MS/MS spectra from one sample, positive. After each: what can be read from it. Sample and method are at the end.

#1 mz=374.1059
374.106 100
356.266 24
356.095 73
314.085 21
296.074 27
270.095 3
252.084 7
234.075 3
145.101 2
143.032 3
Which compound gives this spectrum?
Likely formula C13H21NO10 ([M+Na]+, ion C13H21NNaO10+). Class: Organooxygen compounds. Confidence 0.97. Elutes at 449 s.
Structure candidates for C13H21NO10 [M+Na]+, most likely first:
  N-Acetyl-9-O-acetylneuraminic acid, CC(=O)NC1C(O)CC(O)(C(=O)O)OC1C(O)C(O)COC(C)=O (12%)
  CC(=O)NC1C(OC(C)=O)CC(O)(C(=O)O)OC1C(O)C(O)CO (12%)
  7-O-Acetyl-N-acetylneuraminic acid, CC(=O)NC1C(O)CC(O)(C(=O)O)OC1C(OC(C)=O)C(O)CO (8%)
  CC(=O)N(C(C)=O)C1C(O)CC(O)(C(=O)O)OC1C(O)C(O)CO (4%)
  CC(=O)NC1C(O)CC(O)(C(=O)O)OC1C(O)C(CO)OC(C)=O (3%)
  something else (61%)
Assigned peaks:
  374.106 C13H21NNaO10+ (precursor)
  356.095 C13H19NNaO9+
  314.085 C11H17NNaO8+
  296.074 C11H15NNaO7+
  270.095 C10H17NNaO6+
  252.084 C10H15NNaO5+

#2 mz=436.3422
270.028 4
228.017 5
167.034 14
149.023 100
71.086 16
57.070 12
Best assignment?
Likely formula C26H42O4 ([M+NH4]+, ion C26H46NO4+). Class: Benzene and substituted derivatives. Confidence 0.97. Elutes at 446 s.
Assigned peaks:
  167.034 C8H7O4+
  149.023 C8H5O3+
  71.086 C5H11+
  57.070 C4H9+

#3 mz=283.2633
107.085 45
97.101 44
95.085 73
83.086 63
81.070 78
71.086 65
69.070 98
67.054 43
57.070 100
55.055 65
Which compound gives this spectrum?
Lipid FA 18:1 (C18H34O2, [M+H]+), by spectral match. Class: fatty acid. Elutes at 440 s.
Assigned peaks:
  107.085 C8H11+
  97.101 C7H13+
  95.085 C7H11+
  83.086 C6H11+
  81.070 C6H9+
  71.086 C5H11+
  69.070 C5H9+
  67.054 C5H7+
  57.070 C4H9+
  55.055 C4H7+

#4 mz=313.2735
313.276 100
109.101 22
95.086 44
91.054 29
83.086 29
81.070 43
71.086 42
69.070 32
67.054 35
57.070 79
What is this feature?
Unassigned. Elutes at 435 s.

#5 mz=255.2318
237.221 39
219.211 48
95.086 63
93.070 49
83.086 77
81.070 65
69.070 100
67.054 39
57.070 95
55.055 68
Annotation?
The ion is C16H31O2+. Confidence 1.00. Elutes at 430 s.
Assigned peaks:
  237.221 C16H29O+
  219.211 C16H27+
  95.086 C7H11+
  93.070 C7H9+
  83.086 C6H11+
  81.070 C6H9+
  69.070 C5H9+
  67.054 C5H7+
  57.070 C4H9+
  55.055 C4H7+

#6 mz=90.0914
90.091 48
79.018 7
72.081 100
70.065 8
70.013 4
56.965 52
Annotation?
Likely formula C4H11NO ([M+H]+, ion C4H12NO+). Class: Organonitrogen compounds. Confidence 1.00. Elutes at 433 s.
Structure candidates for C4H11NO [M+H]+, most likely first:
  Dimethylethanolamine, CN(C)CCO (50%)
  something else (50%)
Assigned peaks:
  90.091 C4H12NO+ (precursor)
  72.081 C4H10N+

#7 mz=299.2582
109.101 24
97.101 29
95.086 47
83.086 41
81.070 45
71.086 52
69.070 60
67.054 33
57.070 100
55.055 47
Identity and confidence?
The ion is C18H35O3+. Confidence 1.00. Elutes at 431 s.
Assigned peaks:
  109.101 C8H13+
  97.101 C7H13+
  95.086 C7H11+
  83.086 C6H11+
  81.070 C6H9+
  71.086 C5H11+
  69.070 C5H9+
  67.054 C5H7+
  57.070 C4H9+
  55.055 C4H7+

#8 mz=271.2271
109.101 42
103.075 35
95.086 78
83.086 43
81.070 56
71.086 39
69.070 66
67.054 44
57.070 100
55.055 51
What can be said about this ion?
The ion is C16H31O3+. Confidence 0.99. Elutes at 448 s.
Assigned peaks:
  109.101 C8H13+
  103.075 C5H11O2+
  95.086 C7H11+
  83.086 C6H11+
  81.070 C6H9+
  71.086 C5H11+
  69.070 C5H9+
  67.054 C5H7+
  57.070 C4H9+
  55.055 C4H7+

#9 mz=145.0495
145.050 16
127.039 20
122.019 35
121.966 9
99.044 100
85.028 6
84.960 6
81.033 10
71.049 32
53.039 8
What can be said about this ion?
The ion is C6H9O4+. Confidence 1.00. Elutes at 438 s.
Assigned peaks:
  145.050 C6H9O4+ (precursor)
  127.039 C6H7O3+
  99.044 C5H7O2+
  85.028 C4H5O2+
  81.033 C5H5O+
  71.049 C4H7O+
  53.039 C4H5+

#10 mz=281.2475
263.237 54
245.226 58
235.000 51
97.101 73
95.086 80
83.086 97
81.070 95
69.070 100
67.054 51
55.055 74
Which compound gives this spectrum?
The ion is C18H33O2+. Class: Fatty Acyls. Confidence 1.00. Elutes at 429 s.
Assigned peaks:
  263.237 C18H31O+
  245.226 C18H29+
  97.101 C7H13+
  95.086 C7H11+
  83.086 C6H11+
  81.070 C6H9+
  69.070 C5H9+
  67.054 C5H7+
  55.055 C4H7+

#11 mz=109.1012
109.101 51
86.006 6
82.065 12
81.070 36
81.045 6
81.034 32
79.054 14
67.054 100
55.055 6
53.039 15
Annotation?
The ion is C8H13+. Confidence 1.00. Elutes at 445 s.
Assigned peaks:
  109.101 C8H13+ (precursor)
  81.070 C6H9+
  79.054 C6H7+
  67.054 C5H7+
  55.055 C4H7+
  53.039 C4H5+

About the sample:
Species: Mus musculus
MS platform: Q Exactive
Material: small intestine tissue
Time: 89 days post infection
Treatment: Trypanosoma cruzi infection
Method: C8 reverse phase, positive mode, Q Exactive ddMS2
Distance from anus: 25 cm
Health: Chagas disease
Setting: jejunum
Title: Mice GIMap Small-Intestine Positive
